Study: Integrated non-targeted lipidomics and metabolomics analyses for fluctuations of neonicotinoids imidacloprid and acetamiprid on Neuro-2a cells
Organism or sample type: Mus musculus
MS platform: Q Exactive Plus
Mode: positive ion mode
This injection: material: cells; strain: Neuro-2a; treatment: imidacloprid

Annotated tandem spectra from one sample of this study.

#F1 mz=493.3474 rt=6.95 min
strong (>30%): 57.0704 [C4H9+] 127.1113 [C8H15O+] 327.2516
medium (5-30%): 71.0859 [C5H11+] 74.0968 80.9481 81.0700 [C6H9+] 85.1014 [C6H13+] 89.0597 90.9769 95.0856 [C7H11+] 109.1009 [C8H13+] 123.1165 128.1147 149.0231 [C8H5O3+] 202.1066 220.9333 270.2415 309.1041 328.2546 349.2332 [C19H34NaO4+] 365.1651 493.3411
weak (<5%): 67.0546 [C5H7+] 97.1010 [C7H13+] 102.0911 253.0414 471.1946
Interpretation: Best ion formula, uncertain: C27H50NaO6+.

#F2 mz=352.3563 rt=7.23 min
strong (>30%): 270.2781 [C17H36NO+ (loss of C6H10)] 352.3560 [precursor]
medium (5-30%): 57.0704 [C4H9+] 69.0703 [C5H9+] 71.0859 [C5H11+] 80.9481 81.0701 [C6H9+] 83.0858 [C6H11+] 85.1014 [C6H13+] 90.9768 95.0856 [C7H11+] 97.1012 [C7H13+] 107.9667 109.1011 [C8H13+] 111.1168 [C8H15+] 121.1009 123.1165 135.1163 [C10H15+] 149.1319 [C11H17+] 271.2817
weak (<5%): 67.0547 [C5H7+] 97.0649 [C6H9O+] 100.0754 [C5H10NO+] 107.0853 [C8H11+] 111.0800 [C7H11O+] 114.0912 [C6H12NO+] 128.1068 [C7H14NO+] 163.1474 [C12H19+]
Interpretation: Best formula C23H45NO as [M+H]+; not identified further.

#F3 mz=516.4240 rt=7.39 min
strong (>30%): 57.0705 [C4H9+] 127.1114 [C8H15O+] 155.1425 [C10H19O+] 327.2519 [C19H35O4+] 355.2830 [C21H39O4+]
medium (5-30%): 71.0859 [C5H11+] 81.0702 [C6H9+] 85.1014 [C6H13+] 95.0856 [C7H11+] 109.1011 [C8H13+] 128.1148 177.1268 [C12H17O+] 202.1065 [C9H16NO4+] 328.2548 356.2863
weak (<5%): 67.0547 [C5H7+] 123.1166 137.1319 [C10H17+]
Interpretation: Ion C29H58NO6+, likely [M+NH4]+ of C29H54O6; structure open. Class: Glycerolipids. Estimated probability 0.96.
